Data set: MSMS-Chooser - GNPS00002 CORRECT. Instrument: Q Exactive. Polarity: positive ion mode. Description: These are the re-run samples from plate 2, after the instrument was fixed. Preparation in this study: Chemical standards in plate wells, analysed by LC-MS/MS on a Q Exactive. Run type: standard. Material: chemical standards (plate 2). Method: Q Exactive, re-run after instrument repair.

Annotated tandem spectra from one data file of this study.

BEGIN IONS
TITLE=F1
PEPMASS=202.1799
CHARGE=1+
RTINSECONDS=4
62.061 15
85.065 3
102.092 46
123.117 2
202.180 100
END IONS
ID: [M+H]+, C11H23NO2, CC1(C)CC(O)CC(C)(C)N1CCO, 4-Hydroxy-1-(2-hydroxyethyl)-2,2,6,6-tetramethylpiperidine [level 2] No standard was run, so an isomer is possible.
Peak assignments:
  202.180 C11H24NO2+ (precursor)
  123.117 C9H15+ (C2H9NO2 lost)
  102.092 C5H12NO+
  85.065 C5H9O+
  62.061 C2H8NO+

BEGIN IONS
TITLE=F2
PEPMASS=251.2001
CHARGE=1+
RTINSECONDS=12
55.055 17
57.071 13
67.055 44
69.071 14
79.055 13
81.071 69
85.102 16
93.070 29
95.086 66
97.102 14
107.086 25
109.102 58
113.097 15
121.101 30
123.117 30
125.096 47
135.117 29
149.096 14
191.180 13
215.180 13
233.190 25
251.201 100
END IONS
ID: Composition C16H27O2+; not identified further.
Peak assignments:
  251.201 C16H27O2+ (precursor)
  233.190 C16H25O+ (H2O lost)
  215.180 C16H23+ (2 H2O lost)
  191.180 C14H23+ (C2H4O2 lost)
  149.096 C10H13O+
  135.117 C10H15+
  125.096 C8H13O+
  123.117 C9H15+
  121.101 C9H13+
  113.097 C7H13O+
  109.102 C8H13+
  107.086 C8H11+
  97.102 C7H13+
  95.086 C7H11+
  93.070 C7H9+
  85.102 C6H13+
  81.071 C6H9+
  79.055 C6H7+
  69.071 C5H9+
  67.055 C5H7+
  57.071 C4H9+
  55.055 C4H7+

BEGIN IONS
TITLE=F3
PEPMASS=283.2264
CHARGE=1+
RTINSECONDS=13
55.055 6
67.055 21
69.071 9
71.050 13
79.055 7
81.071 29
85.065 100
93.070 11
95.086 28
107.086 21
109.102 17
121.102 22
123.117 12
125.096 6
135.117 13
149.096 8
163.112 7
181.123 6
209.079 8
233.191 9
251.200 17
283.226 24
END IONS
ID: Composition C17H31O3+; not identified further.
Peak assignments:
  283.226 C17H31O3+ (precursor)
  251.200 C16H27O2+ (CH4O lost)
  233.191 C16H25O+ (CH6O2 lost)
  181.123 C11H17O2+
  149.096 C10H13O+
  135.117 C10H15+
  125.096 C8H13O+
  123.117 C9H15+
  121.102 C9H13+
  109.102 C8H13+
  107.086 C8H11+
  95.086 C7H11+
  93.070 C7H9+
  85.065 C5H9O+
  81.071 C6H9+
  79.055 C6H7+
  71.050 C4H7O+
  69.071 C5H9+
  67.055 C5H7+
  55.055 C4H7+

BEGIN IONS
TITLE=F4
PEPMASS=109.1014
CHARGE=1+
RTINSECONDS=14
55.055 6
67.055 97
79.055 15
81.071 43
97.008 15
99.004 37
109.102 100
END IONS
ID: Composition C8H13+; not identified further.
Peak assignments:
  109.102 C8H13+ (precursor)
  81.071 C6H9+ (C2H4 lost)
  79.055 C6H7+ (C2H6 lost)
  67.055 C5H7+ (C3H6 lost)
  55.055 C4H7+ (C4H6 lost)

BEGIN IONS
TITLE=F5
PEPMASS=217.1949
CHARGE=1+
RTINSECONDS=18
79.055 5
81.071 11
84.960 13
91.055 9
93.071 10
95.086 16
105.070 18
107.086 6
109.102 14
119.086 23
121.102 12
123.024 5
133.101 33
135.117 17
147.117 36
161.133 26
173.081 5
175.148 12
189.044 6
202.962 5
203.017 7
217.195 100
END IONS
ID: Composition C16H25+; not identified further.
Peak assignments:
  217.195 C16H25+ (precursor)
  175.148 C13H19+ (C3H6 lost)
  161.133 C12H17+ (C4H8 lost)
  147.117 C11H15+ (C5H10 lost)
  135.117 C10H15+ (C6H10 lost)
  133.101 C10H13+ (C6H12 lost)
  121.102 C9H13+ (C7H12 lost)
  119.086 C9H11+ (C7H14 lost)
  109.102 C8H13+
  107.086 C8H11+
  105.070 C8H9+
  95.086 C7H11+
  93.071 C7H9+
  91.055 C7H7+
  81.071 C6H9+
  79.055 C6H7+
